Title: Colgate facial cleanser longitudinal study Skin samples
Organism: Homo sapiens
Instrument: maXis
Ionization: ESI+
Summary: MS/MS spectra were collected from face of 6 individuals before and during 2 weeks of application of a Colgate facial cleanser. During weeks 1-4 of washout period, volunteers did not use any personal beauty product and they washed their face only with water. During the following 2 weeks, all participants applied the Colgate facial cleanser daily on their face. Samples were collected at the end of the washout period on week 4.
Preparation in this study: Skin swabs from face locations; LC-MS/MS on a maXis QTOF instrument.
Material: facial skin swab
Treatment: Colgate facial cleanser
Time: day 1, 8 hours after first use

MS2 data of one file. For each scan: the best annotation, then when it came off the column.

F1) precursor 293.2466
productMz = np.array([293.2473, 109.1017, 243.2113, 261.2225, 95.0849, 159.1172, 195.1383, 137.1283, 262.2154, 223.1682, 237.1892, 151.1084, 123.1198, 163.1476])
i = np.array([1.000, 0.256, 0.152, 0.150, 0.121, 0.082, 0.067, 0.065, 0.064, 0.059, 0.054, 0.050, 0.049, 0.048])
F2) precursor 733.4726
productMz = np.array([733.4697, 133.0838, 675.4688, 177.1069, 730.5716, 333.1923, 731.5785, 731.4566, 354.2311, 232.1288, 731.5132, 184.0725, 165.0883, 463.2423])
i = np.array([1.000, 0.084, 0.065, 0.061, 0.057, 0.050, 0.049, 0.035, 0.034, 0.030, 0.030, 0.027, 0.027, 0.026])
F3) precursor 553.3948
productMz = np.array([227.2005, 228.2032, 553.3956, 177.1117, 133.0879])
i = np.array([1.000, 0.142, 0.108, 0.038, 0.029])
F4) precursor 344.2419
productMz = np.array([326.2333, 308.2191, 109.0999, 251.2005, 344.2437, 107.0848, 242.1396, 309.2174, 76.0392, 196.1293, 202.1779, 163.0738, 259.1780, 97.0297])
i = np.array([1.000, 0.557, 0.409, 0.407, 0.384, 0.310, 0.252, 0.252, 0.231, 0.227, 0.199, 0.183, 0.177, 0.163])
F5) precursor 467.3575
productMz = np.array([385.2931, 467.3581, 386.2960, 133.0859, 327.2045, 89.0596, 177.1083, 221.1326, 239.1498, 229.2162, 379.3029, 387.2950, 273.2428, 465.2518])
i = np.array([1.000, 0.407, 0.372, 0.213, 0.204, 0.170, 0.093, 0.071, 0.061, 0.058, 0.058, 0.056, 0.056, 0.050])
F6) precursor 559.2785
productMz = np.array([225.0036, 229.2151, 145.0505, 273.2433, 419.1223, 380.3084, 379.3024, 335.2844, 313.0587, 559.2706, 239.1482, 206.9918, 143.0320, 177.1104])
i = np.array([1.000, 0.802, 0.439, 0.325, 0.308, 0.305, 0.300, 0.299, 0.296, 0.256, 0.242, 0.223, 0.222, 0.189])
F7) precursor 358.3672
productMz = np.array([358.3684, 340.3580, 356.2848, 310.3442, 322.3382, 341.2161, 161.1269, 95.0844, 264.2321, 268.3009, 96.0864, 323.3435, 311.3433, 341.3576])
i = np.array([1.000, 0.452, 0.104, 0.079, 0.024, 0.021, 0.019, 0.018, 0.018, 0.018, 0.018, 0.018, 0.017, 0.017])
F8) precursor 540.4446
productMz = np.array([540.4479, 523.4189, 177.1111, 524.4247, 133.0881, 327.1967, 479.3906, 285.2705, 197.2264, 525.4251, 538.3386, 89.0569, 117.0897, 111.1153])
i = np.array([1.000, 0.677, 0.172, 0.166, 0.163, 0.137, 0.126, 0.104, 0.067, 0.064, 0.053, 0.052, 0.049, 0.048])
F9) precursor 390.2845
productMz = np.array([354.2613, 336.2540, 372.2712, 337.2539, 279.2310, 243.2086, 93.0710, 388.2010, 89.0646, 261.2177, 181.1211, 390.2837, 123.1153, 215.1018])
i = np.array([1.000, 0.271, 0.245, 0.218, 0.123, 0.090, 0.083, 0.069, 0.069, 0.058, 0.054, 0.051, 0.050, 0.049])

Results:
F1 (293.2466): The ion is C19H33O2+. Likely class: Fatty Acyls. Observed at 6.8 min.
Peak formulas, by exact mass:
m/z 95.0849 C7H11+
m/z 109.1017 C8H13+
m/z 159.1172 C12H15+
m/z 163.1476 C12H19+
m/z 195.1383 C12H19O2+
m/z 223.1682 C14H23O2+
m/z 243.2113 C18H27+
m/z 261.2225 C18H29O+
m/z 293.2473 C19H33O2+ precursor
F2 (733.4726): Formula only (level 4): C44H57FN8O, [M+H]+. Observed at 7.5 min.
Peak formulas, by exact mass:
m/z 177.1069 C12H14F+
m/z 232.1288 C10H14N7+
m/z 333.1923 C15H22FN8+
m/z 463.2423 C33H32FO+
m/z 733.4697 C44H58FN8O+ precursor
F3 (553.3948): The ion is C28H57O10+. Observed at 6.4 min.
Peak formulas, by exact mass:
m/z 227.2005 C14H27O2+
m/z 553.3956 C28H57O10+ precursor
F4 (344.2419): The ion is C18H34NO5+. Observed at 4.1 min.
Candidates, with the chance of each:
Broussonetine E, O=C(CCCO)CCCCCCCCC(O)C1NC(CO)C(O)C1O as [M+H-H2O]+, p=9%
O=C(CCCCO)CCCCC=CCCC1NC(CO)C(O)C1O as [M+H]+, p=3%
not listed, p=88%
Peak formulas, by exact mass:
m/z 76.0392 C2H6NO2+
m/z 107.0848 C8H11+
m/z 109.0999 C8H13+
m/z 163.0738 C10H11O2+
m/z 242.1396 C12H20NO4+
m/z 251.2005 C16H27O2+
m/z 308.2191 C18H30NO3+
m/z 326.2333 C18H32NO4+
m/z 344.2437 C18H34NO5+ precursor
F5 (467.3575): Likely formula C24H50O8 ([M+H]+, ion C24H51O8+). Likely class: Organooxygen compounds. Observed at 6.0 min.
Candidates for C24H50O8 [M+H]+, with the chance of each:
CCCCCCCCCCOCCOCCOCCOCCOCCOCCOCCO, p=48%
CC(C)CCCCCCCOCCOCCOCCOCCOCCOCCOCCO, p=5%
not listed, p=47%
Peak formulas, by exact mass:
m/z 89.0596 C4H9O2+
m/z 133.0859 C6H13O3+
m/z 229.2162 C14H29O2+
m/z 239.1498 C10H23O6+
m/z 273.2428 C16H33O3+
m/z 379.3029 C20H43O6+
m/z 385.2931 C22H41O5+
m/z 467.3581 C24H51O8+ precursor
F6 (559.2785): Likely formula C24H46O12S ([M+H]+, ion C24H47O12S+). Likely class: Fatty Acyls. Observed at 5.3 min.
Candidates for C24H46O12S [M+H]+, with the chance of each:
CCCCCCCCCCOCCOCCOCCOCCOCCOC(=O)CC(C(=O)O)S(=O)(=O)O (in silico), p=10%
CCCCCCCCCCOCCOCCOCCOCCOCCOC(=O)C(CC(=O)O)S(=O)(=O)O (in silico), p=4%
not listed, p=86%
Peak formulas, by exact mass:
m/z 145.0505 C6H9O4+
m/z 177.1104 C8H17O4+
m/z 225.0036 C9H5O7+
m/z 229.2151 C14H29O2+
m/z 239.1482 C10H23O6+
m/z 273.2433 C16H33O3+
m/z 313.0587 C10H17O9S+
m/z 379.3024 C20H43O6+
m/z 419.1223 C14H27O12S+
F7 (358.3672): The ion is C22H48NO2+. Observed at 7.0 min.
Peak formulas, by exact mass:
m/z 95.0844 C7H11+
m/z 268.3009 C18H38N+
m/z 310.3442 C21H44N+
m/z 340.3580 C22H46NO+
m/z 358.3684 C22H48NO2+ precursor
F8 (540.4446): The ion is C28H62NO8+. This ion alone may not settle the call. Observed at 7.4 min.
Peak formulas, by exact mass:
m/z 111.1153 C8H15+
m/z 117.0897 C6H13O2+
m/z 197.2264 C14H29+
m/z 479.3906 C26H55O7+
m/z 523.4189 C28H59O8+
m/z 540.4479 C28H62NO8+ precursor
F9 (390.2845): Likely formula C20H39NO6 ([M+H]+, ion C20H40NO6+). Likely class: Fatty Acyls. Observed at 3.9 min.
Candidates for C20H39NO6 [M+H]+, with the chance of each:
sphingofungin B, CCCCCCC(O)CCCCCCC=CC(O)C(O)C(O)C(N)C(=O)O, p=37%
not listed, p=63%
Peak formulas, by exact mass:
m/z 93.0710 C7H9+
m/z 123.1153 C9H15+
m/z 181.1211 C11H17O2+
m/z 243.2086 C18H27+
m/z 279.2310 C18H31O2+
m/z 336.2540 C20H34NO3+
m/z 354.2613 C20H36NO4+
m/z 372.2712 C20H38NO5+
m/z 390.2837 C20H40NO6+ precursor
